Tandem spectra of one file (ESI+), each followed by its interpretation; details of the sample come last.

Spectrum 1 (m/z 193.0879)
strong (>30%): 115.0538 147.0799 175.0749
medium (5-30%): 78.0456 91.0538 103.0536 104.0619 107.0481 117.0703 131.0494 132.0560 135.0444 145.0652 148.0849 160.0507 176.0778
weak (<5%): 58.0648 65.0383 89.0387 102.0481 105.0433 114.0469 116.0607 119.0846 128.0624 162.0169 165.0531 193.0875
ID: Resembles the [M+H]+ spectrum of 6-hydroxy-8-methoxy-3-methyl-3,4-dihydroisocoumarin (COc1cc(O)cc2c1C(=O)OC(C)C2, m/z 209.0808); the precursor differs by -O. Ion C11H13O3+, neutral C11H12O3. Likely change: one oxygen fewer (a deoxy form). The scaffold is a hypothesis. tR 3.7 min.
Fragment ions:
- 91.0538 C7H7+ (loss of C4H6O3)
- 103.0536 C8H7+ (loss of C3H6O3)
- 104.0619 C8H8+•
- 107.0481 C7H7O+ (loss of C4H6O2)
- 115.0538 C9H7+ (loss of C2H6O3)
- 117.0703 C9H9+ (loss of C2H4O3)
- 119.0846 C9H11+ (loss of C2H2O3)
- 131.0494 C9H7O+ (loss of C2H6O2)
- 132.0560 C9H8O+•
- 135.0444 C8H7O2+ (loss of C3H6O)
- 145.0652 C10H9O+ (loss of CH4O2)
- 147.0799 C10H11O+ (loss of CH2O2)
- 165.0531 C9H9O3+ (loss of C2H4)
- 175.0749 C11H11O2+ (loss of H2O)
- 193.0875 C11H13O3+ precursor

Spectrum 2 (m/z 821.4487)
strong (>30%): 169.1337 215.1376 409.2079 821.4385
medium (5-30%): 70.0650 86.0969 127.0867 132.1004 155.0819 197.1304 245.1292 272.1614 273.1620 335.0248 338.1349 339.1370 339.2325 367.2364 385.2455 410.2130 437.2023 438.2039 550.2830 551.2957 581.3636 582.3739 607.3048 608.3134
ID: Ion C38H61N8O12+, likely [M+H]+ of C38H60N8O12; structure open. Confidence 0.90. tR 3.0 min.
Fragment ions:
- 70.0650 C4H8N+
- 86.0969 C5H12N+
- 127.0867 C6H11N2O+
- 155.0819 C7H11N2O2+
- 169.1337 C9H17N2O+
- 215.1376 C10H19N2O3+
- 245.1292 C14H17N2O2+
- 821.4385 C38H61N8O12+ precursor
Chance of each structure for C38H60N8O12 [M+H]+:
- 0.20 CC(C)CC(NC(=O)C(NC(=O)C1CCCN1C(=O)C(CCC(=O)O)NC(=O)C1CCC(=O)N1)C(C)C)C(=O)NCC(=O)N1CCCC1C(=O)NC(C(=O)O)C(C)C (in silico)
- 0.80 other

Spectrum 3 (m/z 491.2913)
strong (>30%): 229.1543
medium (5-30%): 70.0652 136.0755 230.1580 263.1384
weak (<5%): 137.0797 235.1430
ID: The ion is C25H39N4O6+. Class: Carboxylic acids and derivatives. Confidence 1.00. tR 2.1 min.
Fragment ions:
- 70.0652 C4H8N+
- 136.0755 C8H10NO+
- 229.1543 C11H21N2O3+
- 263.1384 C14H19N2O3+

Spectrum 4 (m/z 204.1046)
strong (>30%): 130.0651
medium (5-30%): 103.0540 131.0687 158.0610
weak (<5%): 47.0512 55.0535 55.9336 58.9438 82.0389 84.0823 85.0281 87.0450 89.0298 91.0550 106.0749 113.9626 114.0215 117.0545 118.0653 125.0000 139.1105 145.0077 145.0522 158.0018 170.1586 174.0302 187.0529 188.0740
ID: Ion C12H14NO2+, likely [M+H]+ of C12H13NO2; structure open. Confidence 0.97. tR 3.0 min.
Fragment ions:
- 55.0535 C4H7+ (loss of C8H7NO2)
- 85.0281 C4H5O2+ (loss of C8H9N)
- 103.0540 C8H7+ (loss of C4H7NO2)
- 118.0653 C8H8N+ (loss of C4H6O2)
- 130.0651 C9H8N+ (loss of C3H6O2)

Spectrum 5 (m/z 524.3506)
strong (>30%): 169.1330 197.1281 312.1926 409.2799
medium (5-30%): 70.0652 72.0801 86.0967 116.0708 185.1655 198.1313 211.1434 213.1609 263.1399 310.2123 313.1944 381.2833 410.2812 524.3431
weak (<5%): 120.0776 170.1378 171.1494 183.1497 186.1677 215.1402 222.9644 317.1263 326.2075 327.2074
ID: Ion C26H46N5O6+, likely [M+H]+ of C26H45N5O6; structure open. Class: Polypeptides. Confidence 0.94. tR 2.4 min.
Fragment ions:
- 70.0652 C4H8N+
- 72.0801 C4H10N+
- 86.0967 C5H12N+
- 116.0708 C5H10NO2+
- 169.1330 C9H17N2O+
- 185.1655 C10H21N2O+
- 197.1281 C10H17N2O2+
- 211.1434 C11H19N2O2+
- 263.1399 C14H19N2O3+
- 310.2123 C16H28N3O3+
- 326.2075 C16H28N3O4+ (loss of C10H18N2O2)
- 381.2833 C20H37N4O3+ (loss of C6H9NO3)
- 409.2799 C21H37N4O4+ (loss of C5H9NO2)
- 524.3431 C26H46N5O6+ precursor
Chance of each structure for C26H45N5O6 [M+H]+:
- 0.45 CC(C)CC(NC(=O)C(N)C(C)C)C(=O)N1CCCC1C(=O)NC(C(=O)N1CCCC1C(=O)O)C(C)C
- 0.05 CCC(C)C(NC(=O)C(N)C(C)C)C(=O)N1CCCC1C(=O)NC(C(=O)N1CCCC1C(=O)O)C(C)C (in silico)
- 0.50 other

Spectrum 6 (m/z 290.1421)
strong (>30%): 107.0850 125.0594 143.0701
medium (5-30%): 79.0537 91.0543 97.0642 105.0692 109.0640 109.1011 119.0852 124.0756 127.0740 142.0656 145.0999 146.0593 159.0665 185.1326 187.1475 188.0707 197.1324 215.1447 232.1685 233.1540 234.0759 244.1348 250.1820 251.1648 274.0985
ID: Ion C16H20NO4+, likely [M+H]+ of C16H19NO4; structure open. Confidence 0.84. tR 4.1 min.
Fragment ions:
- 79.0537 C6H7+
- 91.0543 C7H7+ (loss of C9H13NO4)
- 97.0642 C6H9O+ (loss of C10H11NO3)
- 105.0692 C8H9+ (loss of C8H11NO4)
- 107.0850 C8H11+ (loss of C8H9NO4)
- 109.0640 C7H9O+ (loss of C9H11NO3)
- 109.1011 C8H13+ (loss of C8H7NO4)
- 119.0852 C9H11+ (loss of C7H9NO4)
- 124.0756 C7H10NO+ (loss of C9H10O3)
- 125.0594 C7H9O2+ (loss of C9H11NO2)
- 127.0740 C7H11O2+ (loss of C9H9NO2)
- 142.0656 C10H8N+ (loss of C6H12O4)
- 143.0701 C7H11O3+ (loss of C9H9NO)
- 145.0999 C11H13+ (loss of C5H7NO4)
- 146.0593 C9H8NO+ (loss of C7H12O3)
- 185.1326 C14H17+ (loss of C2H3NO4)
- 187.1475 C14H19+ (loss of C2HNO4)
- 188.0707 C11H10NO2+ (loss of C5H10O2)
- 197.1324 C15H17+ (loss of CH3NO4)
- 234.0759 C12H12NO4+ (loss of C4H8)

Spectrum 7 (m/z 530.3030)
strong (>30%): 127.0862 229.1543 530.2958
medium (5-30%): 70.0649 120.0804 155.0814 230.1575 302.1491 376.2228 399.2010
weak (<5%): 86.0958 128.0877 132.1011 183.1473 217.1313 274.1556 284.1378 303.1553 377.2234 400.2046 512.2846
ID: Ion C27H40N5O6+, likely [M+H]+ of C27H39N5O6; structure open. Class: Polypeptides. Confidence 1.00. tR 3.1 min.
Fragment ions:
- 70.0649 C4H8N+
- 120.0804 C8H10N+
- 127.0862 C6H11N2O+
- 155.0814 C7H11N2O2+
- 229.1543 C11H21N2O3+
- 302.1491 C16H20N3O3+
- 376.2228 C20H30N3O4+ (loss of C7H10N2O2)
- 399.2010 C21H27N4O4+ (loss of C6H13NO2)
- 530.2958 C27H40N5O6+ precursor
Chance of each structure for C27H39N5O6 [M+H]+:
- 0.49 CCC(C)C(NC(=O)C1CCCN1C(=O)C(Cc1ccccc1)NC(=O)C1CCCN1C(=O)CN)C(=O)O
- 0.21 CC(C)CC(NC(=O)C1CCCN1C(=O)C(Cc1ccccc1)NC(=O)C1CCCN1C(=O)CN)C(=O)O
- 0.30 other

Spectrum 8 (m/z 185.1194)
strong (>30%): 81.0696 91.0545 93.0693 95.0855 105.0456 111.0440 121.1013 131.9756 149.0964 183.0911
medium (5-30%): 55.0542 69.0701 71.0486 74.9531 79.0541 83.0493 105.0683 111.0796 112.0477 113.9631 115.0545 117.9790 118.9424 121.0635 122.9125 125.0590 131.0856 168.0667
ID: The ion is C10H17O3+. Confidence 0.99. tR 2.4 min.
Fragment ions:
- 55.0542 C4H7+ (loss of C6H10O3)
- 69.0701 C5H9+ (loss of C5H8O3)
- 71.0486 C4H7O+ (loss of C6H10O2)
- 79.0541 C6H7+ (loss of C4H10O3)
- 81.0696 C6H9+ (loss of C4H8O3)
- 83.0493 C5H7O+ (loss of C5H10O2)
- 91.0545 C7H7+ (loss of C3H10O3)
- 93.0693 C7H9+ (loss of C3H8O3)
- 95.0855 C7H11+ (loss of C3H6O3)
- 111.0440 C6H7O2+ (loss of C4H10O)
- 111.0796 C7H11O+ (loss of C3H6O2)
- 115.0545 C9H7+ (loss of CH10O3)
- 121.0635 C8H9O+ (loss of C2H8O2)
- 121.1013 C9H13+ (loss of CH2O2 + H2O)
- 125.0590 C7H9O2+ (loss of C3H8O)
- 131.0856 C10H11+ (loss of 3 H2O)
- 149.0964 C10H13O+ (loss of 2 H2O)

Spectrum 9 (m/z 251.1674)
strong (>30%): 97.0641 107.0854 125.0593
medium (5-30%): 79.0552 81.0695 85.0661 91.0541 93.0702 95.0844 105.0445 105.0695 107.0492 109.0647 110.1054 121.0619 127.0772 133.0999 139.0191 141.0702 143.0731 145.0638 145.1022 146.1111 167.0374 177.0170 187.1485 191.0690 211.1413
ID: Ion C15H23O3+, likely [M+H]+ of C15H22O3; structure open. Confidence 0.92. tR 3.9 min.
Fragment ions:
- 79.0552 C6H7+ (loss of C9H16O3)
- 81.0695 C6H9+ (loss of C9H14O3)
- 91.0541 C7H7+ (loss of C8H16O3)
- 93.0702 C7H9+ (loss of C8H14O3)
- 95.0844 C7H11+ (loss of C8H12O3)
- 97.0641 C6H9O+ (loss of C9H14O2)
- 105.0695 C8H9+ (loss of C7H14O3)
- 107.0492 C7H7O+ (loss of C8H16O2)
- 107.0854 C8H11+ (loss of C7H12O3)
- 109.0647 C7H9O+ (loss of C8H14O2)
- 125.0593 C7H9O2+ (loss of C8H14O)
- 133.0999 C10H13+ (loss of C5H10O3)
- 187.1485 C14H19+ (loss of CH2O2 + H2O)
Chance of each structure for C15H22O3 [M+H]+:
- 0.06 FS-4, CC1(O)C=CC(C)(C2(C)CC(=O)C=C2CO)CC1
- 0.04 FS-1, CC1=CC(O)C(C)(C2(C)CC(=O)C=C2CO)CC1
- 0.04 isotrichodermol, CC1=CC2OC3C(O)CC(C)(C2(C)CC1)C31CO1
- 0.86 other

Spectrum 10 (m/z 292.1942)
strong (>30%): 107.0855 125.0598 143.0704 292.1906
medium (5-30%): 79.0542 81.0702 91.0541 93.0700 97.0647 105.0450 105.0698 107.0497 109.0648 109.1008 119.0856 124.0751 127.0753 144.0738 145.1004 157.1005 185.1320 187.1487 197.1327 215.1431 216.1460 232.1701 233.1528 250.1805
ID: The ion is C17H26NO3+. Confidence 0.99. tR 4.1 min.
Fragment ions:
- 79.0542 C6H7+
- 81.0702 C6H9+
- 91.0541 C7H7+
- 93.0700 C7H9+ (loss of C10H17NO3)
- 97.0647 C6H9O+ (loss of C11H17NO2)
- 105.0698 C8H9+ (loss of C9H17NO3)
- 107.0497 C7H7O+ (loss of C10H19NO2)
- 107.0855 C8H11+ (loss of C9H15NO3)
- 109.0648 C7H9O+ (loss of C10H17NO2)
- 109.1008 C8H13+ (loss of C9H13NO3)
- 119.0856 C9H11+ (loss of C8H15NO3)
- 124.0751 C7H10NO+ (loss of C10H16O2)
- 125.0598 C7H9O2+ (loss of C10H17NO)
- 127.0753 C7H11O2+ (loss of C10H15NO)
- 143.0704 C7H11O3+ (loss of C10H15N)
- 145.1004 C11H13+ (loss of C6H13NO3)
- 157.1005 C12H13+ (loss of C5H13NO3)
- 185.1320 C14H17+ (loss of C3H9NO3)
- 187.1487 C14H19+ (loss of C3H7NO3)
- 197.1327 C15H17+ (loss of C2H9NO3)
- 215.1431 C15H19O+ (loss of C2H7NO2)
- 232.1701 C15H22NO+ (loss of C2H4O2)
- 233.1528 C15H21O2+ (loss of C2H5NO)
- 250.1805 C15H24NO2+ (loss of C2H2O)
- 292.1906 C17H26NO3+ precursor

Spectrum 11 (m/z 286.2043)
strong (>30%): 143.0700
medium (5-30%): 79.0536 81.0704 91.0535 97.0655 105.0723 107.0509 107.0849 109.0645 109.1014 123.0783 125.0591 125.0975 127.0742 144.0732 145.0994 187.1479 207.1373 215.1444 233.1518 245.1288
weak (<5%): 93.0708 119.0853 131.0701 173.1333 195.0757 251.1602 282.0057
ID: Ion C15H28NO4+, likely [M+NH4]+ of C15H24O4; structure open. Confidence 0.98. tR 2.7 min.
Fragment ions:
- 79.0536 C6H7+
- 81.0704 C6H9+
- 91.0535 C7H7+ (loss of C8H21NO4)
- 97.0655 C6H9O+ (loss of C9H19NO3)
- 107.0849 C8H11+ (loss of C7H17NO4)
- 109.0645 C7H9O+ (loss of C8H19NO3)
- 109.1014 C8H13+ (loss of C7H15NO4)
- 119.0853 C9H11+ (loss of C6H17NO4)
- 125.0591 C7H9O2+ (loss of C8H19NO2)
- 127.0742 C7H11O2+ (loss of C8H17NO2)
- 143.0700 C7H11O3+ (loss of C8H17NO)
- 187.1479 C14H19+ (loss of CH9NO4)
- 207.1373 C13H19O2+ (loss of C2H9NO2)
- 233.1518 C15H21O2+ (loss of 2 H2O + NH3)

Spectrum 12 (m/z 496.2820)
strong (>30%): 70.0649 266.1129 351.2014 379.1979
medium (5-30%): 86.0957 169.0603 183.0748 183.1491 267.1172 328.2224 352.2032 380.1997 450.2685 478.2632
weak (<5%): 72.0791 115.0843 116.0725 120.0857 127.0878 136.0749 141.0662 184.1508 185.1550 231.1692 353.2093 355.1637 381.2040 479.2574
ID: Ion C23H38N5O7+, likely [M+H]+ of C23H37N5O7; structure open. Class: Polypeptides. Confidence 0.93. tR 2.3 min.
Fragment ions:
- 70.0649 C4H8N+
- 86.0957 C5H12N+
- 141.0662 C6H9N2O2+
- 169.0603 C7H9N2O3+
- 183.1491 C10H19N2O+
- 266.1129 C12H16N3O4+
- 328.2224 C16H30N3O4+ (loss of C7H8N2O3)
- 351.2014 C17H27N4O4+ (loss of C6H11NO3)
- 379.1979 C18H27N4O5+ (loss of C5H11NO2)
- 450.2685 C22H36N5O5+ (loss of CH2O2)
- 478.2632 C23H36N5O6+ (loss of H2O)
Chance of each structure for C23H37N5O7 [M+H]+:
- 0.15 CCC(C)C(NC(=O)C1CCCN1C(=O)CNC(=O)C1CCC(=O)N1)C(=O)NC(C(=O)O)C(C)C (in silico)
- 0.04 CC(C)CC(NC(=O)C1CCCN1C(=O)CNC(=O)C1CCC(=O)N1)C(=O)NC(C(=O)O)C(C)C (in silico)
- 0.81 other

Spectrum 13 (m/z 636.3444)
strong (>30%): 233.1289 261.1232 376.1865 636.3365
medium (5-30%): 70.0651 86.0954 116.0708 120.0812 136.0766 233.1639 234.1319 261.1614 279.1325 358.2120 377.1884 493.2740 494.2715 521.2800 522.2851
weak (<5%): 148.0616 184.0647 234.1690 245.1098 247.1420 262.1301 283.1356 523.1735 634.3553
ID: Ion C34H46N5O7+, likely [M+H]+ of C34H45N5O7; structure open. Confidence 0.96. tR 3.0 min.
Fragment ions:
- 70.0651 C4H8N+
- 86.0954 C5H12N+
- 116.0708 C5H10NO2+
- 120.0812 C8H10N+
- 233.1289 C13H17N2O2+
- 233.1639 C14H21N2O+
- 245.1098 C5H17N4O7+
- 261.1232 C14H17N2O3+
- 261.1614 C20H21+
- 262.1301 C12H16N5O2+
- 279.1325 C14H19N2O4+
- 358.2120 C20H28N3O3+
- 376.1865 C19H26N3O5+
- 636.3365 C34H46N5O7+ precursor
Chance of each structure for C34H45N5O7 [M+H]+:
- 0.06 CC(C)CC(NC(=O)C(N)Cc1ccccc1)C(=O)N1CCCC1C(=O)NC(Cc1ccc(O)cc1)C(=O)N1CCCC1C(=O)O (in silico)
- 0.05 CCC(C)C(NC(=O)C(N)Cc1ccccc1)C(=O)N1CCCC1C(=O)NC(Cc1ccc(O)cc1)C(=O)N1CCCC1C(=O)O (in silico)
- 0.89 other

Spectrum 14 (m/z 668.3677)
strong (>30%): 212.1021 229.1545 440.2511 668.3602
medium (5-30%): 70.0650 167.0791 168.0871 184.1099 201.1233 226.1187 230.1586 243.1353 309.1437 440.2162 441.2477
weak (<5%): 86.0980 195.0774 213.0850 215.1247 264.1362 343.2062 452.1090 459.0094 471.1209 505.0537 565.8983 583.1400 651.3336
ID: Ion C30H50N7O10+, likely [M+H]+ of C30H49N7O10; structure open. Confidence 0.95. tR 2.1 min.
Fragment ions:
- 70.0650 C4H8N+
- 201.1233 C9H17N2O3+
- 212.1021 C9H14N3O3+
- 226.1187 C10H16N3O3+
- 229.1545 C11H21N2O3+
- 243.1353 C12H15N6+
- 651.3336 C30H47N6O10+ (loss of NH3)
- 668.3602 C30H50N7O10+ precursor

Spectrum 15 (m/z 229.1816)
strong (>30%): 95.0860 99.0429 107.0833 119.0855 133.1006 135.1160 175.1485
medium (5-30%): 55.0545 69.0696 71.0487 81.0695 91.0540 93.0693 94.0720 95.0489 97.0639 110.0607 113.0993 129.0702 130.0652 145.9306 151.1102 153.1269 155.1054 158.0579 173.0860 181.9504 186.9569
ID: Ion C13H25O3+, likely [M+H]+ of C13H24O3; structure open. Confidence 0.92. tR 2.1 min.
Fragment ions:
- 55.0545 C4H7+ (loss of C9H18O3)
- 69.0696 C5H9+ (loss of C8H16O3)
- 71.0487 C4H7O+ (loss of C9H18O2)
- 81.0695 C6H9+ (loss of C7H16O3)
- 91.0540 C7H7+ (loss of C6H18O3)
- 93.0693 C7H9+ (loss of C6H16O3)
- 95.0489 C6H7O+ (loss of C7H18O2)
- 95.0860 C7H11+ (loss of C6H14O3)
- 97.0639 C6H9O+ (loss of C7H16O2)
- 99.0429 C5H7O2+ (loss of C8H18O)
- 119.0855 C9H11+ (loss of C4H14O3)
- 133.1006 C10H13+ (loss of C3H12O3)
- 135.1160 C10H15+ (loss of C3H10O3)
- 153.1269 C10H17O+ (loss of C3H8O2)
- 155.1054 C9H15O2+ (loss of C4H10O)
- 175.1485 C13H19+ (loss of 3 H2O)

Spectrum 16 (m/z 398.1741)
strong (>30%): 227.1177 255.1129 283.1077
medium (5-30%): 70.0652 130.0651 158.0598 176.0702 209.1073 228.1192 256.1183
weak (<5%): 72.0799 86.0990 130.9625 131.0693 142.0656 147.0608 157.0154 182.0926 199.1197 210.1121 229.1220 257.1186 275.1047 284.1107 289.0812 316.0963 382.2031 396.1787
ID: Ion C21H24N3O5+, likely [M+H]+ of C21H23N3O5; structure open. Class: Carboxylic acids and derivatives. Confidence 0.91. tR 3.1 min.
Fragment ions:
- 70.0652 C4H8N+
- 130.0651 C9H8N+
- 158.0598 C10H8NO+
- 176.0702 C10H10NO2+
- 209.1073 C14H13N2+ (loss of C7H11NO5)
- 227.1177 C14H15N2O+ (loss of C7H9NO4)
- 255.1129 C15H15N2O2+ (loss of C6H9NO3)
- 283.1077 C16H15N2O3+ (loss of C5H9NO2)

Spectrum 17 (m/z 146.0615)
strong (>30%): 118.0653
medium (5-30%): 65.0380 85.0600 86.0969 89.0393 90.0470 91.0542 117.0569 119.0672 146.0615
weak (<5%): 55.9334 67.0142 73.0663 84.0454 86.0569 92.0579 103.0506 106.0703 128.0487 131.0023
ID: The ion is C9H8NO+. Confidence 1.00. tR 3.1 min.
Fragment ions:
- 65.0380 C5H5+ (loss of C4H3NO)
- 89.0393 C7H5+ (loss of C2H3NO)
- 90.0470 C7H6+•
- 91.0542 C7H7+ (loss of C2HNO)
- 117.0569 C8H7N+•
- 118.0653 C8H8N+ (loss of CO)

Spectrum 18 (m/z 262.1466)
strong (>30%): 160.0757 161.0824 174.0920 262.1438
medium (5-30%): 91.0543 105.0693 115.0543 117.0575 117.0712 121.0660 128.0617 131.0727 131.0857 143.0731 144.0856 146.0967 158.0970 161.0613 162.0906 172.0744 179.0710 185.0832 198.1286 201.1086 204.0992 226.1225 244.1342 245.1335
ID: Ion C15H20NO3+, likely [M+H]+ of C15H19NO3; structure open. Confidence 0.84. tR 3.2 min.
Fragment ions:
- 91.0543 C7H7+ (loss of C8H13NO3)
- 105.0693 C8H9+ (loss of C7H11NO3)
- 115.0543 C9H7+ (loss of C6H13NO3)
- 117.0575 C8H7N+•
- 128.0617 C10H8+•
- 131.0727 C9H9N+•
- 131.0857 C10H11+ (loss of C5H9NO3)
- 143.0731 C10H9N+•
- 146.0967 C10H12N+ (loss of C5H8O3)
- 158.0970 C11H12N+ (loss of C4H8O3)
- 160.0757 C10H10NO+ (loss of C5H10O2)
- 161.0824 C10H11NO+•
- 162.0906 C10H12NO+ (loss of C5H8O2)
- 172.0744 C11H10NO+ (loss of C4H10O2)
- 174.0920 C11H12NO+ (loss of C4H8O2)
- 179.0710 C10H11O3+ (loss of C5H9N)
- 185.0832 C12H11NO+•
- 198.1286 C14H16N+ (loss of CH2O2 + H2O)
- 226.1225 C15H16NO+ (loss of 2 H2O)
- 244.1342 C15H18NO2+ (loss of H2O)
- 262.1438 C15H20NO3+ precursor
Chance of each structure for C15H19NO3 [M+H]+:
- 0.43 Psganpene A, CC1=C2CC3(C)C(=CC(O)C(O)C3C)C=C2NC1=O
- 0.03 Sterostrein N, CC1(C)CC2C(O)(C1)C(=O)c1cnccc1C2(C)O
- 0.54 other

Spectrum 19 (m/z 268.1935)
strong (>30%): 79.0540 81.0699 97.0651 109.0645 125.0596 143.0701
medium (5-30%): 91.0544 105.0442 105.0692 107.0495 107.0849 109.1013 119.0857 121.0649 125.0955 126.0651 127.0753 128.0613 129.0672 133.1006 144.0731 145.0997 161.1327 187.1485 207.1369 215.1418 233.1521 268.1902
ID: Ion C15H26NO3+, likely [M+NH4]+ of C15H22O3; structure open. Confidence 0.94. tR 4.2 min.
Fragment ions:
- 79.0540 C6H7+ (loss of C9H19NO3)
- 81.0699 C6H9+ (loss of C9H17NO3)
- 91.0544 C7H7+ (loss of C8H19NO3)
- 97.0651 C6H9O+ (loss of C9H17NO2)
- 105.0692 C8H9+ (loss of C7H17NO3)
- 107.0495 C7H7O+ (loss of C8H19NO2)
- 107.0849 C8H11+ (loss of C7H15NO3)
- 109.0645 C7H9O+ (loss of C8H17NO2)
- 109.1013 C8H13+ (loss of C7H13NO3)
- 119.0857 C9H11+ (loss of C6H15NO3)
- 121.0649 C8H9O+ (loss of C7H17NO2)
- 125.0596 C7H9O2+ (loss of C8H17NO)
- 125.0955 C8H13O+ (loss of C7H13NO2)
- 127.0753 C7H11O2+ (loss of C8H15NO)
- 133.1006 C10H13+ (loss of C5H13NO3)
- 143.0701 C7H11O3+ (loss of C8H15N)
- 145.0997 C11H13+ (loss of C4H13NO3)
- 161.1327 C12H17+ (loss of C3H9NO3)
- 187.1485 C14H19+ (loss of CH7NO3)
- 207.1369 C13H19O2+ (loss of C2H7NO)
- 215.1418 C15H19O+ (loss of 2 H2O + NH3)
- 233.1521 C15H21O2+ (loss of H2O + NH3)
- 268.1902 C15H26NO3+ precursor

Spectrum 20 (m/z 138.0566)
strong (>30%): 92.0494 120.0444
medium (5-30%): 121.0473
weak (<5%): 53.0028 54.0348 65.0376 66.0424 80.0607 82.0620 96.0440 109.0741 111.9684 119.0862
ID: The ion is C7H8NO2+. Class: Benzene and substituted derivatives. Confidence 1.00. tR 2.2 min.
Fragment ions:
- 65.0376 C5H5+ (loss of C2H3NO2)
- 92.0494 C6H6N+ (loss of CH2O2)
- 120.0444 C7H6NO+ (loss of H2O)

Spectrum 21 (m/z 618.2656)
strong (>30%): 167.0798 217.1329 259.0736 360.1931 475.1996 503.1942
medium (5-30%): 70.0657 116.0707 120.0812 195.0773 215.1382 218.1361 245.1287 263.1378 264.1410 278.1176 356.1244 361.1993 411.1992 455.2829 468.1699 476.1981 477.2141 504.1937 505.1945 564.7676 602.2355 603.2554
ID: Ion C29H40N5O8S+, likely [M+H]+ of C29H39N5O8S; structure open. Class: Polypeptides. Confidence 0.95. tR 2.7 min.
Fragment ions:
- 70.0657 C4H8N+
- 116.0707 C5H10NO2+
- 120.0812 C8H10N+
- 167.0798 C6H9N5O+•
- 195.0773 C9H11N2O3+
- 215.1382 C10H19N2O3+
- 217.1329 C13H17N2O+
- 245.1287 C14H17N2O2+
- 263.1378 C14H19N2O3+
- 264.1410 C15H22NOS+
- 455.2829 C26H39N4OS+ (loss of C3HNO7)
- 504.1937 C28H30N3O4S+ (loss of CH10N2O4)
Chance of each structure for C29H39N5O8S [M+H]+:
- 0.12 CS(=O)CCC(NC(=O)C1CCC(=O)N1)C(=O)N1CCCC1C(=O)NC(Cc1ccccc1)C(=O)N1CCCC1C(=O)O (in silico)
- 0.88 other

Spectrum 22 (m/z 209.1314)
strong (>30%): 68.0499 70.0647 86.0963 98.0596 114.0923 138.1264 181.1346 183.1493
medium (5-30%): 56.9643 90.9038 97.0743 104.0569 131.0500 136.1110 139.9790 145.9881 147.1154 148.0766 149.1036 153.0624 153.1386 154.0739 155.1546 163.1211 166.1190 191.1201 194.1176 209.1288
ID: The ion is C11H17N2O2+. Confidence 0.91. tR 2.7 min.
Fragment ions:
- 68.0499 C4H6N+ (loss of C7H11NO2)
- 70.0647 C4H8N+ (loss of C7H9NO2)
- 86.0963 C5H12N+ (loss of C6H5NO2)
- 98.0596 C5H8NO+ (loss of C6H9NO)
- 136.1110 C9H14N+ (loss of C2H3NO2)
- 138.1264 C9H16N+ (loss of C2HNO2)
- 153.1386 C9H17N2+ (loss of C2O2)
- 154.0739 C7H10N2O2+•
- 209.1288 C11H17N2O2+ precursor

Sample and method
Species: Stachybotrys
Instrument: Xevo G2 Q-Tof
Study design: Saprobic Stachybotrys fungi isolated from semi-arid regions of Brazil were cultured with different additives, likely to induce spirolactam/spirolactone metabolites. Each treatment has a matching blank (medium) sample.
Title: Stachybotrys at
MassIVE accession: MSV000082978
